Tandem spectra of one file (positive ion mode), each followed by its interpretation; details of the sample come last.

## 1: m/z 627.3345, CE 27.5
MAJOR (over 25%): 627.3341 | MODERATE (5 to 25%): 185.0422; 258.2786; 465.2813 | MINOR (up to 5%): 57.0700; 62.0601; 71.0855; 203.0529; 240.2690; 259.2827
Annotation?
Likely formula C30H52O12 ([M+Na]+, ion C30H52NaO12+).
Peak assignments: 57.0700: C4H9+; 185.0422: C6H10NaO5+; 203.0529: C6H12NaO6+; 465.2813: C24H42NaO7+; 627.3341: C30H52NaO12+ (precursor)
Ranked candidates for C30H52O12 [M+Na]+: CCCCCC=CCC=CCCCCCCCC(=O)OCC1OC(OC2(CO)OC(CO)C(O)C2O)C(O)C(O)C1O 10%; CCCCCC=CCC=CCCCCCCCC(=O)OCC1(OC2OC(CO)C(O)C(O)C2O)OC(CO)C(O)C1O 9%; other 81%

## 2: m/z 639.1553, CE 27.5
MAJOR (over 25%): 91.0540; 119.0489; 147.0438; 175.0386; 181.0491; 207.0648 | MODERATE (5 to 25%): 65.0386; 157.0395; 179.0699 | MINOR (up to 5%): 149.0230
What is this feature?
Composition C28H31O17+; not identified further.
Peak assignments: 65.0386: C5H5+; 91.0540: C7H7+; 119.0489: C8H7O+; 147.0438: C9H7O2+; 149.0230: C8H5O3+; 175.0386: C10H7O3+; 179.0699: C10H11O3+; 181.0491: C9H9O4+; 207.0648: C11H11O4+

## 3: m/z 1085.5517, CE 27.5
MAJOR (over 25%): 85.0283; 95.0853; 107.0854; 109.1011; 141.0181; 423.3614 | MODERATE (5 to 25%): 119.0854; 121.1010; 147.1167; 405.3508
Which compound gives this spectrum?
Composition C54H85O22+; not identified further.
Peak assignments: 85.0283: C4H5O2+; 95.0853: C7H11+; 107.0854: C8H11+; 109.1011: C8H13+; 119.0854: C9H11+; 121.1010: C9H13+; 141.0181: C6H5O4+; 147.1167: C11H15+; 405.3508: C30H45+; 423.3614: C30H47O+

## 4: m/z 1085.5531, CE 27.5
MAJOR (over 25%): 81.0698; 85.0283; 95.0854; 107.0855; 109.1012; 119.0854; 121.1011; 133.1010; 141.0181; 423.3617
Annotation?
Composition C54H85O22+; not identified further.
Peak assignments: 81.0698: C6H9+; 85.0283: C4H5O2+; 95.0854: C7H11+; 107.0855: C8H11+; 109.1012: C8H13+; 119.0854: C9H11+; 121.1011: C9H13+; 133.1010: C10H13+; 141.0181: C6H5O4+; 423.3617: C30H47O+

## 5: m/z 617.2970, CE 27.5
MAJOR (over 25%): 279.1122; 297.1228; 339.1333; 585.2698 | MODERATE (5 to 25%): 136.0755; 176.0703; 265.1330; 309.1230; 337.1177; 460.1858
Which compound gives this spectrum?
Likely formula C34H40N4O7 ([M+H]+, ion C34H41N4O7+). Class: Tetrapyrroles and derivatives.
Peak assignments: 136.0755: C8H10NO+; 176.0703: C10H10NO2+; 265.1330: C17H17N2O+; 279.1122: C17H15N2O2+; 297.1228: C17H17N2O3+; 309.1230: C18H17N2O3+; 337.1177: C19H17N2O4+; 339.1333: C19H19N2O4+; 460.1858: C26H26N3O5+; 585.2698: C33H37N4O6+
Ranked candidates for C34H40N4O7 [M+H]+: C=CC1=C(C)C(Cc2[nH]c(C3c4[nH]c(CC5NC(=O)C(C)=C5CC)c(C)c4C(=O)C3C(=O)OC)c(CCC(=O)O)c2C)NC1=O (in silico) 18%; other 82%

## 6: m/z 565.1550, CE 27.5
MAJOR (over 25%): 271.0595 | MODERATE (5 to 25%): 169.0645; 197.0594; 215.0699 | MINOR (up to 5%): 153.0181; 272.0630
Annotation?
Composition C26H29O14+; not identified further.
Peak assignments: 169.0645: C12H9O+; 197.0594: C13H9O2+; 215.0699: C13H11O3+; 271.0595: C15H11O5+

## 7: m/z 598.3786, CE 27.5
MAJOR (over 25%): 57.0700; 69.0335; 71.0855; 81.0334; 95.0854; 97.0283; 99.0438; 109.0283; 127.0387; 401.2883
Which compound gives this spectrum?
Likely formula C28H52O12 ([M+NH4]+, ion C28H56NO12+).
Peak assignments: 57.0700: C4H9+; 69.0335: C4H5O+; 71.0855: C5H11+; 81.0334: C5H5O+; 95.0854: C7H11+; 97.0283: C5H5O2+; 99.0438: C5H7O2+; 109.0283: C6H5O2+; 127.0387: C6H7O3+; 401.2883: C22H41O6+

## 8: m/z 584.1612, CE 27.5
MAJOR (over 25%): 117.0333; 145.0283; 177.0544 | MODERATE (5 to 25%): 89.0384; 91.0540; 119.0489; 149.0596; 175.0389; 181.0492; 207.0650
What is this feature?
Best ion formula, uncertain: C25H30NO15+.
Peak assignments: 89.0384: C7H5+; 91.0540: C7H7+; 117.0333: C8H5O+; 119.0489: C8H7O+; 145.0283: C9H5O2+; 149.0596: C9H9O2+; 175.0389: C10H7O3+; 177.0544: C10H9O3+; 181.0492: C9H9O4+; 207.0650: C11H11O4+
Ranked candidates for C25H26O15 [M+NH4]+: COc1cc(C=CC(=O)OC(C(=O)O)C(O)C(O)C(OC(=O)c2cc(OC)c(O)c(OC)c2)C(=O)O)ccc1O (in silico) 9%; COc1cc(C=CC(=O)OC(C(O)C(=O)O)C(O)C(OC(=O)c2cc(OC)c(O)c(OC)c2)C(=O)O)ccc1O (in silico) 4%; other 87%

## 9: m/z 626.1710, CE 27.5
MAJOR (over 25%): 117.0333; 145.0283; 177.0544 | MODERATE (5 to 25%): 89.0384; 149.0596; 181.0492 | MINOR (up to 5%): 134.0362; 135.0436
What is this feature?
Likely formula C27H28O16 ([M+NH4]+, ion C27H32NO16+).
Peak assignments: 89.0384: C7H5+; 117.0333: C8H5O+; 135.0436: C8H7O2+; 145.0283: C9H5O2+; 149.0596: C9H9O2+; 177.0544: C10H9O3+; 181.0492: C9H9O4+

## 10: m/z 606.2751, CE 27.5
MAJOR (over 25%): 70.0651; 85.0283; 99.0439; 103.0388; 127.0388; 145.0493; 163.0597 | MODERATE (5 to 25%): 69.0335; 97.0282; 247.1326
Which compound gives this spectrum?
Composition C27H44NO14+; not identified further.
Peak assignments: 69.0335: C4H5O+; 85.0283: C4H5O2+; 97.0282: C5H5O2+; 99.0439: C5H7O2+; 103.0388: C4H7O3+; 127.0388: C6H7O3+; 145.0493: C6H9O4+; 163.0597: C6H11O5+; 247.1326: C15H19O3+

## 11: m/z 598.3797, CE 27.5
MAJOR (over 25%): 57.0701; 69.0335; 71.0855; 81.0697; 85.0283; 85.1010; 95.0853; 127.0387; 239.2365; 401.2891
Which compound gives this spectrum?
Composition C28H56NO12+; not identified further.
Peak assignments: 57.0701: C4H9+; 69.0335: C4H5O+; 71.0855: C5H11+; 81.0697: C6H9+; 85.0283: C4H5O2+; 85.1010: C6H13+; 95.0853: C7H11+; 127.0387: C6H7O3+; 239.2365: C16H31O+; 401.2891: C22H41O6+

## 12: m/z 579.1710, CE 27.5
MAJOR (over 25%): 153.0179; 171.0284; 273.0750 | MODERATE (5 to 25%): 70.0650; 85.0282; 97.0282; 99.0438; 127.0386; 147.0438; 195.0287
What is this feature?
Best formula C27H30O14 as [M+H]+; not identified further.
Peak assignments: 85.0282: C4H5O2+; 97.0282: C5H5O2+; 99.0438: C5H7O2+; 127.0386: C6H7O3+; 147.0438: C9H7O2+; 153.0179: C7H5O4+; 171.0284: C7H7O5+; 195.0287: C9H7O5+; 273.0750: C15H13O5+

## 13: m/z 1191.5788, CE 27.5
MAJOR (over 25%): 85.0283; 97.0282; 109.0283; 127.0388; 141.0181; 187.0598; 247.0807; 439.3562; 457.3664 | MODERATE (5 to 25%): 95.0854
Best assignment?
Composition C57H91O26+; not identified further.
Peak assignments: 85.0283: C4H5O2+; 95.0854: C7H11+; 97.0282: C5H5O2+; 109.0283: C6H5O2+; 127.0388: C6H7O3+; 141.0181: C6H5O4+; 187.0598: C8H11O5+; 247.0807: C10H15O7+; 439.3562: C30H47O2+; 457.3664: C30H49O3+

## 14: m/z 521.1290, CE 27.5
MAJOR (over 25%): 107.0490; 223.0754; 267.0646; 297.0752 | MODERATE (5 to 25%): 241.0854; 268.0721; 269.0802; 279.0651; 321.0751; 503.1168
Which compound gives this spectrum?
Level 4: C24H24O13 | [M+H]+.
Peak assignments: 107.0490: C7H7O+; 223.0754: C15H11O2+; 241.0854: C15H13O3+; 267.0646: C16H11O4+; 268.0721: C16H12O4+•; 269.0802: C16H13O4+; 279.0651: C17H11O4+; 297.0752: C17H13O5+; 321.0751: C19H13O5+; 503.1168: C24H23O12+

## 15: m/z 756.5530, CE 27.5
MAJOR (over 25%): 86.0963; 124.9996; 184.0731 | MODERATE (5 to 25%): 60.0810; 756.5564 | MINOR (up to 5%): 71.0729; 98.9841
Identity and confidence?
Level 3: PC 34:3 | C42H78NO8P | [M+H]+.
Peak assignments: 60.0810: C3H10N+; 86.0963: C5H12N+; 98.9841: H4O4P+; 124.9996: C2H6O4P+; 184.0731: C5H15NO4P+; 756.5564: C42H79NO8P+ (precursor)

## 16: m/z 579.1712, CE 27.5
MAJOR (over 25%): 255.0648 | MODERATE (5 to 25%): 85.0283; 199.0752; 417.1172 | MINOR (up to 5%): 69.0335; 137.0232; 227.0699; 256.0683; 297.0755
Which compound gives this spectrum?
Likely formula C27H30O14 ([M+H]+, ion C27H31O14+).
Peak assignments: 85.0283: C4H5O2+; 137.0232: C7H5O3+; 199.0752: C13H11O2+; 227.0699: C14H11O3+; 255.0648: C15H11O4+; 417.1172: C21H21O9+

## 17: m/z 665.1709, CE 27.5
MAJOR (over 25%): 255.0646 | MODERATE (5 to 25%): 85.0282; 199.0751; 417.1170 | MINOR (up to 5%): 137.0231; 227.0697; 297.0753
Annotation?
Likely formula C30H32O17 ([M+H]+, ion C30H33O17+).
Peak assignments: 85.0282: C4H5O2+; 137.0231: C7H5O3+; 199.0751: C13H11O2+; 255.0646: C15H11O4+; 417.1170: C21H21O9+
Ranked candidates for C30H32O17 [M+H]+: O=C(O)CC(=O)OCC1OC(Oc2ccc(-c3coc4cc(OC5OC(CO)C(O)C(O)C5O)ccc4c3=O)cc2)C(O)C(O)C1O (in silico) 8%; O=C(O)CC(=O)OCC1OC(Oc2ccc3c(=O)c(-c4ccc(OC5OC(CO)C(O)C(O)C5O)cc4)coc3c2)C(O)C(O)C1O (in silico) 6%; other 86%

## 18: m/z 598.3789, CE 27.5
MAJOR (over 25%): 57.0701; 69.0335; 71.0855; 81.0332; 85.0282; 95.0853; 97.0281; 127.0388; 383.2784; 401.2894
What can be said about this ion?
Composition C28H56NO12+; not identified further.
Peak assignments: 57.0701: C4H9+; 69.0335: C4H5O+; 71.0855: C5H11+; 81.0332: C5H5O+; 85.0282: C4H5O2+; 95.0853: C7H11+; 97.0281: C5H5O2+; 127.0388: C6H7O3+; 401.2894: C22H41O6+

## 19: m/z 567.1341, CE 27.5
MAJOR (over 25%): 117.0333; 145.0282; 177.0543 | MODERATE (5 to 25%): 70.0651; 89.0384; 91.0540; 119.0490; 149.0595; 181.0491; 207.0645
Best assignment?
Best ion formula, uncertain: C25H27O15+.
Peak assignments: 89.0384: C7H5+; 91.0540: C7H7+; 117.0333: C8H5O+; 119.0490: C8H7O+; 145.0282: C9H5O2+; 149.0595: C9H9O2+; 177.0543: C10H9O3+; 181.0491: C9H9O4+; 207.0645: C11H11O4+
Ranked candidates for C25H26O15 [M+H]+: COc1cc(C=CC(=O)OC(C(=O)O)C(O)C(O)C(OC(=O)c2cc(OC)c(O)c(OC)c2)C(=O)O)ccc1O (in silico) 13%; other 87%

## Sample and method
Organism listed for the study: Glycine max
Acquired on: Q Exactive
Data set: Reference metabolome of Glycine max, several tissues, redundant spectra removed
